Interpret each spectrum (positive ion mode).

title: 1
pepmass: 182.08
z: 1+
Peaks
{98.9760, 27.2} {100.0511, 2.4} {116.9865, 29.0} {117.9901, 2.7} {119.0496, 9.7}[C8H7O+ (loss of CH5NO2)] {123.0445, 29.0}[C7H7O2+ (loss of C2H5NO)]
{134.9971, 22.6} {136.0760, 100.0}[C8H10NO+ (loss of CH2O2)] {137.0795, 3.0} {147.0442, 14.8}[C9H7O2+ (loss of H2O + NH3)] {165.0551, 46.5}[C9H9O3+ (loss of NH3)] {182.0815, 3.9}[C9H12NO3+ precursor]
//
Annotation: Formula C9H11NO3, ion [M+H]+. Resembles Tyrosine (C(N)(Cc1ccc(O)cc1)C(=O)O) but not peak for peak; possibly an isomer. (Organic acids and derivatives > Carboxylic acids and derivatives). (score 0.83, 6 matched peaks). Eluted at 9.9 min.

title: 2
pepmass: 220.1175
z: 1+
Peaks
{72.0454, 3.6}[C3H6NO+] {85.0658, 3.1}[C5H9O+] {90.0558, 100.0}[C3H8NO2+] {103.0760, 6.1}[C5H11O2+] {116.0350, 14.3}[C4H6NO3+] {124.0761, 2.3}[C7H10NO+ (loss of C2H8O4)]
{142.0865, 2.5}[C7H12NO2+ (loss of C2H6O3)] {149.0239, 2.5} {184.0971, 12.8}[C9H14NO3+ (loss of 2 H2O)] {202.1074, 19.8}[C9H16NO4+ (loss of H2O)] {220.1186, 25.1}[C9H18NO5+ precursor]
//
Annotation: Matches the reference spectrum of pantothenic acid. Formula C9H17NO5, ion [M+H]+, structure CC(C)(CO)C(O)C(=O)NCCC(=O)O. Class: Organic oxygen compounds > Organooxygen compounds. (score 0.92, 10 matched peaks). Eluted at 7.4 min.

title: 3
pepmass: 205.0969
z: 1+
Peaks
{57.0709, 2.8} {118.0655, 2.8}[C8H8N+ (loss of C3H5NO2)] {132.0808, 3.5}[C9H10N+ (loss of C2H3NO2)] {144.0812, 7.9}[C10H10N+ (loss of CH3NO2)] {146.0604, 44.9}[C9H8NO+ (loss of C2H5NO)] {147.0639, 2.6}
{149.0239, 11.2} {159.0920, 6.8}[C10H11N2+ (loss of CH2O2)] {170.0603, 2.8}[C11H8NO+ (loss of H2O + NH3)] {188.0711, 100.0}[C11H10NO2+ (loss of NH3)] {189.0744, 7.9}
//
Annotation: Tryptophan, C11H12N2O2, [M+H]+, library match (level 2). SMILES NC(Cc1c[nH]c2ccccc12)C(=O)O The isomer O=C(O)CNCc1c[nH]c2ccccc12 fits about as well. (Indoles and derivatives). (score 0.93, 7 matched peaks). Eluted at 8.6 min.

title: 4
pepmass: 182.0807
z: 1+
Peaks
{56.0505, 5.6} {91.0552, 3.8}[C7H7+ (loss of C2H5NO3)] {95.0610, 3.0} {119.0496, 16.1}[C8H7O+ (loss of CH5NO2)] {123.0444, 32.7}[C7H7O2+ (loss of C2H5NO)] {136.0760, 100.0}[C8H10NO+ (loss of CH2O2)]
{137.0797, 5.3} {147.0444, 16.5}[C9H7O2+ (loss of H2O + NH3)] {165.0550, 47.6}[C9H9O3+ (loss of NH3)] {166.0587, 3.9} {182.0803, 5.0}[C9H12NO3+ precursor]
//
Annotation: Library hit: Tyrosine; C9H11NO3; [M+H]+; NC(Cc1ccc(O)cc1)C(=O)O. Class: Organic acids and derivatives > Carboxylic acids and derivatives. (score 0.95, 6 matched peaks). Eluted at 10.3 min.

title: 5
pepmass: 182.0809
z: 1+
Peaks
{91.0549, 4.1}[C7H7+ (loss of C2H5NO3)] {119.0497, 15.8}[C8H7O+ (loss of CH5NO2)] {123.0446, 29.8}[C7H7O2+ (loss of C2H5NO)] {136.0760, 100.0}[C8H10NO+ (loss of CH2O2)] {137.0795, 5.8} {147.0444, 16.8}[C9H7O2+ (loss of H2O + NH3)]
{165.0550, 45.0}[C9H9O3+ (loss of NH3)] {166.0581, 3.6} {182.0805, 4.6}[C9H12NO3+ precursor]
//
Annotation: Neutral formula C9H11NO3 ([M+H]+); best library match Tyrosine, SMILES NC(Cc1ccc(O)cc1)C(=O)O. Class: Carboxylic acids and derivatives. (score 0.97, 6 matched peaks). Eluted at 10.1 min.

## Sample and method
Source: Geodermatophilaceae_bacterium
Mass spectrometer: Q Exactive
Preparation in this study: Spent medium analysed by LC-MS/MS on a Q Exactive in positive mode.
Study design: Heterotrophic bacterial isolates from Avena (oat) rhizosphere were grown in plant exudate medium to study which exudate compounds they take up. Spent medium of each isolate is compared with a control spent medium without bacteria.
Treatment: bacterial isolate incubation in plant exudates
Method: Q Exactive, positive mode, LC-MS/MS
Material: spent medium
Strain: URHA0031
Dataset: Avena isolates exudates uptake
